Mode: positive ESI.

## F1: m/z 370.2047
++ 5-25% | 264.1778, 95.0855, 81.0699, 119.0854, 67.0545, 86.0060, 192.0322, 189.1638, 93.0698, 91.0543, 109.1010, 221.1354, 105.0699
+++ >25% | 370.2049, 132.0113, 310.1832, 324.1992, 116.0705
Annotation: Fragment formulas: 324.1992 C18H30NO2S+, 310.1832 C17H28NO2S+, 132.0113 C4H6NO2S+, 116.0705 C5H10NO2+. C19H32NO4S+; most likely C19H31NO4S as [M+H]+. No structure assigned. tR 300 s.

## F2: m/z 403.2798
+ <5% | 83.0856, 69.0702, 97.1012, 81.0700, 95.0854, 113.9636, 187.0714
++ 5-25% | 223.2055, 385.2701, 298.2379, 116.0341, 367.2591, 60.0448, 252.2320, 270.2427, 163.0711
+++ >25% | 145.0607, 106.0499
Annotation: Assigned ions: 145.0607 C5H9N2O3+, 106.0499 C3H8NO3+. C20H39N2O6+; most likely C20H38N2O6 as [M+H]+. No structure assigned. tR 343 s.
Candidates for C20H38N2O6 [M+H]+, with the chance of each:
- CC(C)CCCCCCCCCC(O)CC(=O)NCC(=O)NC(CO)C(=O)O (in silico) (12%)
- CCCCCCCCCCCCC(O)CC(=O)NCC(=O)NC(CO)C(=O)O (in silico) (6%)
- something else (82%)

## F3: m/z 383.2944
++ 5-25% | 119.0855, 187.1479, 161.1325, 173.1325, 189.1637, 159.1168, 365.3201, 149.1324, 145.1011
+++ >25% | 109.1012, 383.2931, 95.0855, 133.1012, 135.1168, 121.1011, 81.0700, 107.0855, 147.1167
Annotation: Fragment formulas: 109.1012 C8H13+, 95.0855 C7H11+. Level 3: related to the [M+H-H2O]+ ion of Trametenolic acid, CC(C)=CCCC(C(=O)O)C1CCC2(C)C3=C(CCC12C)C1(C)CCC(O)C(C)(C)C1CC3, with -C4H8 (-56.0626 Da). 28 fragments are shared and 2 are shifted. That gives C26H39O2+. The link is tentative. tR 311 s.

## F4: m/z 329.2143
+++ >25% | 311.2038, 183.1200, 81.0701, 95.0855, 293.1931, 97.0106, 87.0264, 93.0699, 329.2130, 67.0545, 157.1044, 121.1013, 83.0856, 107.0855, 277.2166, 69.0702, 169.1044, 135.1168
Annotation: Fragments: 311.2038 C18H31O2S+, 183.1200 C11H19S+. The ion is C18H33O3S+. tR 351 s.

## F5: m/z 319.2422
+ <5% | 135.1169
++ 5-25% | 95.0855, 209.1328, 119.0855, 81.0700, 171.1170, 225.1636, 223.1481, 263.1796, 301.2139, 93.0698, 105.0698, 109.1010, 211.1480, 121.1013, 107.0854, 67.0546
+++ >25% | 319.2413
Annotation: Peaks explained: 225.1636 C17H21+, 209.1328 C16H17+, 171.1170 C13H15+, 119.0855 C9H11+, 95.0855 C7H11+, 81.0700 C6H9+. The ion is C24H31+. tR 328 s.

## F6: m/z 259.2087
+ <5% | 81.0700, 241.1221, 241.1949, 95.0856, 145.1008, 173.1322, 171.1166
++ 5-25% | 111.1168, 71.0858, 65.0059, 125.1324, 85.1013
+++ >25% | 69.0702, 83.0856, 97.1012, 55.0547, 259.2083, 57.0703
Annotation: Main product ions: 111.1168 C8H15+, 97.1012 C7H13+, 83.0856 C6H11+, 69.0702 C5H9+, 57.0703 C4H9+, 55.0547 C4H7+. Best ion formula, uncertain: C15H31OS+. tR 307 s.

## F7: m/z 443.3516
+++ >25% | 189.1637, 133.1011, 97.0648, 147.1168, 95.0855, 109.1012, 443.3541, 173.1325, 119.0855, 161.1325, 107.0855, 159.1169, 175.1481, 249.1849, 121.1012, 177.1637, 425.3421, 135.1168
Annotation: Peaks explained: 189.1637 C14H21+, 147.1168 C11H15+, 133.1011 C10H13+, 97.0648 C6H9O+. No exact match. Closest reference: Soyaspongenol C, CC1(C)C=CC2(C)CCC3(C)C(=CCC4C5(C)CCC(O)C(C)(CO)C5CCC43C)C2C1 ([M+H]+ 441.3727), shifted by +1.9793 (+O -CH2). 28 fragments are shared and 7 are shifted. Likely C29H46O3, observed as [M+H]+. Treat the relationship as a lead only. tR 338 s.

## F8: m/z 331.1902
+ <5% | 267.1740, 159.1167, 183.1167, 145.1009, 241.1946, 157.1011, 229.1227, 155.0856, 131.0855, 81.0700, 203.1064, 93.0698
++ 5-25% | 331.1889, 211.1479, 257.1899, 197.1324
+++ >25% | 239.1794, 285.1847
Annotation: Assigned ions: 285.1847 C19H25O2+, 239.1794 C18H23+. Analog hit: Gibberellin A12 | C=C1CC23CC1CCC2C1(C)CCCC(C)(C(=O)O)C1C3C(=O)O | [M+H]+ | delta -2.0157 | -H2. (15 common, 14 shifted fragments) That gives C20H26O4 ([M+H]+). Probably two fewer hydrogens (one more ring or double bond); the site is not known. The link is tentative. tR 311 s.

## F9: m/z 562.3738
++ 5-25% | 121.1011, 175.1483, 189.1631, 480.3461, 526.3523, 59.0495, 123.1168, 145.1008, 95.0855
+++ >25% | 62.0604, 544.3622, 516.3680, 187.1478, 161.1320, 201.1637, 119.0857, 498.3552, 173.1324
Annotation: Assigned ions: 544.3622 C32H50NO6+, 516.3680 C31H50NO5+, 187.1478 C14H19+, 62.0604 C2H8NO+. The ion is C32H52NO7+. tR 294 s.

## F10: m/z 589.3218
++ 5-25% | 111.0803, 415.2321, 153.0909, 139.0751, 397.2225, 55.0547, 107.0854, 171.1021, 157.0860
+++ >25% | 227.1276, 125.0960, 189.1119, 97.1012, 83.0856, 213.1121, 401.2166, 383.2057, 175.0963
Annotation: Main product ions: 227.1276 C12H19O4+, 213.1121 C11H17O4+, 189.1119 C9H17O4+, 125.0960 C8H13O+, 97.1012 C7H13+, 83.0856 C6H11+. The ion is C29H49O12+. Class: Glycerolipids. tR 325 s.

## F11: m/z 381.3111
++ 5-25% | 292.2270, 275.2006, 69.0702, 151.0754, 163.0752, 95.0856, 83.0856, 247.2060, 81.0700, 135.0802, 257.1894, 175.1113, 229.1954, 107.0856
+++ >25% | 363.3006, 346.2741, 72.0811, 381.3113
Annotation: Fragments: 363.3006 C22H39N2O2+, 346.2741 C22H36NO2+, 72.0811 C4H10N+. The ion is C22H41N2O3+. tR 295 s.

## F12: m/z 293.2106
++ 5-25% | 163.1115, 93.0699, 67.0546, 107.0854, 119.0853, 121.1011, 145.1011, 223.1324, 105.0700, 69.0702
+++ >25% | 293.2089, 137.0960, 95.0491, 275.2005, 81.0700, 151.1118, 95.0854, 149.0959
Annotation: Unknown. tR 325 s.

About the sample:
Source given for the study: environmental samples
Mass spectrometer: Q Exactive
Method: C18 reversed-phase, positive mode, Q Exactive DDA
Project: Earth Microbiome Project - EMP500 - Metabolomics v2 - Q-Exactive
